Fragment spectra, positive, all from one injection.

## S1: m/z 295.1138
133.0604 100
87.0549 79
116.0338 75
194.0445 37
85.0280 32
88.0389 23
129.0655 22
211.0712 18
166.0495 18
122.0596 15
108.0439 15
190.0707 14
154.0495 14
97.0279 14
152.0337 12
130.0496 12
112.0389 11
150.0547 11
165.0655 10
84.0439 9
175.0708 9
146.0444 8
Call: Likely formula C10H18N2O8 ([M+H]+, ion C10H19N2O8+). Class: Carboxylic acids and derivatives. Retention time: 102 s.
Possible structures for C10H18N2O8 [M+H]+ (probability): NC(=O)CC(NC1OC(CO)C(O)C(O)C1O)C(=O)O (14%) | not listed (86%)
Annotated peaks: m/z 84.0439 C4H6NO+ | m/z 85.0280 C4H5O2+ | m/z 87.0549 C3H7N2O+ | m/z 88.0389 C3H6NO2+ | m/z 97.0279 C5H5O2+ | m/z 108.0439 C6H6NO+ | m/z 112.0389 C5H6NO2+ | m/z 116.0338 C4H6NO3+ | m/z 122.0596 C7H8NO+ | m/z 129.0655 C5H9N2O2+ | m/z 130.0496 C5H8NO3+ | m/z 133.0604 C4H9N2O3+ | m/z 146.0444 C5H8NO4+ | m/z 150.0547 C8H8NO2+ | m/z 152.0337 C7H6NO3+ | m/z 154.0495 C7H8NO3+ | m/z 165.0655 C8H9N2O2+ | m/z 166.0495 C8H8NO3+ | m/z 175.0708 C6H11N2O4+ | m/z 190.0707 C7H12NO5+ | m/z 194.0445 C9H8NO4+ | m/z 211.0712 C9H11N2O4+ (CH8O4 lost)

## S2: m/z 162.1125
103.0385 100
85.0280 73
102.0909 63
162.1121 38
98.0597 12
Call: Ion formula C7H16NO3+; adduct and structure open. Class: Organonitrogen compounds. Retention time: 104 s.
Annotated peaks: m/z 85.0280 C4H5O2+ (C3H11NO lost) | m/z 98.0597 C5H8NO+ (C2H8O2 lost) | m/z 102.0909 C5H12NO+ (C2H4O2 lost) | m/z 103.0385 C4H7O3+ (C3H9N lost) | m/z 162.1121 C7H16NO3+ (precursor)

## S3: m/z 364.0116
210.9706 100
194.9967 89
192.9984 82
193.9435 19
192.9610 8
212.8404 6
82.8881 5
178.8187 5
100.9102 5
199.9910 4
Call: Unknown. Retention time: 99 s.

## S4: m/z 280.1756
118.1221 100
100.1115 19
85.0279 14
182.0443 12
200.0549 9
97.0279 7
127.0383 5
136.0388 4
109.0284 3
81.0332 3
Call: Likely formula C12H25NO6 ([M+H]+, ion C12H26NO6+). Retention time: 105 s.
Possible structures for C12H25NO6 [M+H]+ (probability): CCN(CC)CCOC1OC(CO)C(O)C(O)C1O (in silico) (9%) | 2-(6-aminohexoxy)-6-(hydroxymethyl)oxane-3,4,5-triol, NCCCCCCOC1OC(CO)C(O)C(O)C1O (5%) | CCCCNCCOC1OC(CO)C(O)C(O)C1O (in silico) (3%) | not listed (83%)
Annotated peaks: m/z 85.0279 C4H5O2+ | m/z 97.0279 C5H5O2+ | m/z 100.1115 C6H14N+ | m/z 118.1221 C6H16NO+ | m/z 127.0383 C6H7O3+

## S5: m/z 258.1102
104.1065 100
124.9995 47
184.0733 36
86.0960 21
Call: [M+H]+ of Glycero-3-phosphocholine (C8H20NO6P); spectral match. C[N+](C)(C)CCOP(=O)([O-])OCC(O)CO. Retention time: 102 s.
Annotated peaks: m/z 86.0960 C5H12N+ | m/z 104.1065 C5H14NO+ | m/z 124.9995 C2H6O4P+ | m/z 184.0733 C5H15NO4P+ (C3H6O2 lost)

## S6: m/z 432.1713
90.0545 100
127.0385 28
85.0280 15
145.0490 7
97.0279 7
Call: Ion formula probably C15H30NO13+. Another ion of the same compound would help confirm this. Retention time: 102 s.
Annotated peaks: m/z 85.0280 C4H5O2+ | m/z 90.0545 C3H8NO2+ | m/z 97.0279 C5H5O2+ | m/z 127.0385 C6H7O3+ | m/z 145.0490 C6H9O4+

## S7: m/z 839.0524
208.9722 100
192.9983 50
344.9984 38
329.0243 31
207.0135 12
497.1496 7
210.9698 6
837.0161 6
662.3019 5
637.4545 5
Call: Not annotated. Retention time: 101 s.

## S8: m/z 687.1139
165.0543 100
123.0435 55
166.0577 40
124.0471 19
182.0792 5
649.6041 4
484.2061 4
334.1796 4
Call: No annotation. Retention time: 102 s.

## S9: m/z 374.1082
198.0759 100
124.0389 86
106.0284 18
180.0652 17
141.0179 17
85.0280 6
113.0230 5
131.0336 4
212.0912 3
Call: Ion formula C15H20NO10+; adduct and structure open. Retention time: 111 s.
Annotated peaks: m/z 85.0280 C4H5O2+ | m/z 106.0284 C6H4NO+ | m/z 113.0230 C5H5O3+ | m/z 124.0389 C6H6NO2+ | m/z 141.0179 C6H5O4+ | m/z 180.0652 C9H10NO3+ | m/z 198.0759 C9H12NO4+

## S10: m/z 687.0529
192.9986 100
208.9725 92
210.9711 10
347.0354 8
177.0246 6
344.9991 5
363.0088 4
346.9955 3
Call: Not annotated. Retention time: 100 s.

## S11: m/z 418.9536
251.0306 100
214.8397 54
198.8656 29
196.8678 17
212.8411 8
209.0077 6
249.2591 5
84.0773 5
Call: Not annotated. Retention time: 96 s.

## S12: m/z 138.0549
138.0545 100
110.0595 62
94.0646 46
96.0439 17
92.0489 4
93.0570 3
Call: Ion formula C7H8NO2+; adduct and structure open. Class: Pyridines and derivatives. Retention time: 106 s.
Annotated peaks: m/z 92.0489 C6H6N+ (CH2O2 lost) | m/z 94.0646 C6H8N+ (CO2 lost) | m/z 96.0439 C5H6NO+ (C2H2O lost) | m/z 110.0595 C6H8NO+ (CO lost) | m/z 138.0545 C7H8NO2+ (precursor)

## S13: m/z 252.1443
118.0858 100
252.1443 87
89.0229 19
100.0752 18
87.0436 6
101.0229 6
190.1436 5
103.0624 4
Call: Ion formula probably C10H22NO6+. Retention time: 103 s.
Annotated peaks: m/z 87.0436 C4H7O2+ | m/z 89.0229 C3H5O3+ | m/z 100.0752 C5H10NO+ | m/z 101.0229 C4H5O3+ | m/z 118.0858 C5H12NO2+ | m/z 190.1436 C9H20NO3+ (CH2O3 lost) | m/z 252.1443 C10H22NO6+ (precursor)

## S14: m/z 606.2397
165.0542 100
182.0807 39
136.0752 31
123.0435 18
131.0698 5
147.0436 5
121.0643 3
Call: Ion formula probably C26H40NO15+. Retention time: 112 s.
Annotated peaks: m/z 123.0435 C7H7O2+ | m/z 131.0698 C6H11O3+ | m/z 136.0752 C8H10NO+ | m/z 147.0436 C9H7O2+ | m/z 165.0542 C9H9O3+ | m/z 182.0807 C9H12NO3+

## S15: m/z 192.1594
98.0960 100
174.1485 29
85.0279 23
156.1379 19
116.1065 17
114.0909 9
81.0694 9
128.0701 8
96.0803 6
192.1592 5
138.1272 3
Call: [M+H]+ of C9H21NO3. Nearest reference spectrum Triisopropanolamine, CC(O)CN(CC(C)O)CC(C)O; the fit is partial, so an isomer is as likely. Retention time: 110 s.
Annotated peaks: m/z 81.0694 C6H9+ | m/z 96.0803 C6H10N+ (C3H12O3 lost) | m/z 98.0960 C6H12N+ (C3H10O3 lost) | m/z 114.0909 C6H12NO+ (C3H10O2 lost) | m/z 116.1065 C6H14NO+ (C3H8O2 lost) | m/z 138.1272 C9H16N+ (3 H2O lost) | m/z 156.1379 C9H18NO+ (2 H2O lost) | m/z 174.1485 C9H20NO2+ (H2O lost) | m/z 192.1592 C9H22NO3+ (precursor)

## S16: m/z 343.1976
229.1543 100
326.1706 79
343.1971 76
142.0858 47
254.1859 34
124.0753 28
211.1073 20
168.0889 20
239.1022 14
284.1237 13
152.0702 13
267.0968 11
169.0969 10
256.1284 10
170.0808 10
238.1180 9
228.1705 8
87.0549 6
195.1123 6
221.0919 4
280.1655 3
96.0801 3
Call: Ion formula C15H27N4O5+; adduct and structure open. Retention time: 106 s.
Annotated peaks: m/z 87.0549 C3H7N2O+ | m/z 124.0753 C7H10NO+ | m/z 142.0858 C7H12NO2+ | m/z 152.0702 C8H10NO2+ | m/z 168.0889 C8H12N2O2+• | m/z 169.0969 C8H13N2O2+ | m/z 170.0808 C8H12NO3+ | m/z 195.1123 C10H15N2O2+ | m/z 211.1073 C10H15N2O3+ | m/z 228.1705 C11H22N3O2+ | m/z 229.1543 C11H21N2O3+ | m/z 238.1180 C11H16N3O3+ | m/z 239.1022 C11H15N2O4+ | m/z 254.1859 C13H24N3O2+ (C2H3NO3 lost) | m/z 256.1284 C11H18N3O4+ (C4H9NO lost) | m/z 284.1237 C12H18N3O5+ (C3H9N lost) | m/z 326.1706 C15H24N3O5+ (NH3 lost) | m/z 343.1971 C15H27N4O5+ (precursor)

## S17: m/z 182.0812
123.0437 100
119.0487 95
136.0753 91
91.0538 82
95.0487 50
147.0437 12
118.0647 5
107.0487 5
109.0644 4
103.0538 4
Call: Level 2: Tyrosine | C9H11NO3 | [M+H]+ | NC(Cc1ccc(O)cc1)C(=O)O A positional isomer or stereoisomer could give the same spectrum. (Organic acids and derivatives / Carboxylic acids and derivatives). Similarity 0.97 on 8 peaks. May be an in-source fragment of S14. Retention time: 111 s.
Annotated peaks: m/z 91.0538 C7H7+ benzyl/tropylium | m/z 95.0487 C6H7O+ from *c1ccc(O)cc1 | m/z 103.0538 C8H7+ (CH5NO3 lost) | m/z 118.0647 C8H8N+ (CH2O2 + H2O lost) | m/z 119.0487 C8H7O+ (CH5NO2 lost) | m/z 123.0437 C7H7O2+ (C2H5NO lost) | m/z 136.0753 C8H10NO+ tyrosine immonium | m/z 147.0437 C9H7O2+ (H2O + NH3 lost)

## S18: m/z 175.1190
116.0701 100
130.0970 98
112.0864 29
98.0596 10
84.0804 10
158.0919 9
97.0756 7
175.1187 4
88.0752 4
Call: Best structure, with high confidence: Arginine, NC(N)=NCCCC(N)C(=O)O (C6H14N4O2, [M+H]+). Class: Carboxylic acids and derivatives. Retention time: 90 s.
Possible structures for C6H14N4O2 [M+H]+ (probability): Arginine, NC(N)=NCCCC(N)C(=O)O (91%) | not listed (9%)
Annotated peaks: m/z 84.0804 C5H10N+ (CH5N3O2 lost) | m/z 97.0756 C5H9N2+ (CH6N2O2 lost) | m/z 98.0596 C5H8NO+ (CH7N3O lost) | m/z 112.0864 C5H10N3+ (CH5NO2 lost) | m/z 116.0701 C5H10NO2+ from *CCCC(N)C(=O)O | m/z 130.0970 C5H12N3O+ (CH3NO lost) | m/z 158.0919 C6H12N3O2+ (NH3 lost) | m/z 175.1187 C6H15N4O2+ (precursor)

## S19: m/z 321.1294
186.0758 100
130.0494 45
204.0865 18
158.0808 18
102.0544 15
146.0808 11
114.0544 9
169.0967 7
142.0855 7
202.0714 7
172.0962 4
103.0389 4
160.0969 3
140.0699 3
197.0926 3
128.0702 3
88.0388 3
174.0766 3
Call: Likely formula C12H20N2O8 ([M+H]+, ion C12H21N2O8+). Class: Carboxylic acids and derivatives. Retention time: 104 s.
Possible structures for C12H20N2O8 [M+H]+ (probability): 3-epi-3-hydroxy-2'-deoxymugineic acid, O=C(O)C(O)CCNC(CCN1CC(O)C1C(=O)O)C(=O)O (15%) | not listed (85%)
Annotated peaks: m/z 102.0544 C4H8NO2+ | m/z 114.0544 C5H8NO2+ | m/z 130.0494 C5H8NO3+ | m/z 142.0855 C7H12NO2+ | m/z 146.0808 C6H12NO3+ | m/z 158.0808 C7H12NO3+ | m/z 169.0967 C8H13N2O2+ | m/z 172.0962 C8H14NO3+ | m/z 186.0758 C8H12NO4+ | m/z 204.0865 C8H14NO5+

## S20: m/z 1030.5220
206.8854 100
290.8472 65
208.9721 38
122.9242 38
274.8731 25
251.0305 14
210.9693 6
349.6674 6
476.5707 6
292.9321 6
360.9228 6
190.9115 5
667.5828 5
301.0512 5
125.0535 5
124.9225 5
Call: No confident match or formula. Retention time: 98 s.

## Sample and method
Sample origin: Sorghum bicolor
Mass spectrometer: Orbitrap Fusion
Preparation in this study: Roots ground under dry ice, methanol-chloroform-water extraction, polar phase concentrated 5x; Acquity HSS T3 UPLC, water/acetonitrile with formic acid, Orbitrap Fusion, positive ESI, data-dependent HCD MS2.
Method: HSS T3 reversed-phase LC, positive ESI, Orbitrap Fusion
Strain: accession PI29
Material: root
Data set: Sorghum Root Metabolomics
MassIVE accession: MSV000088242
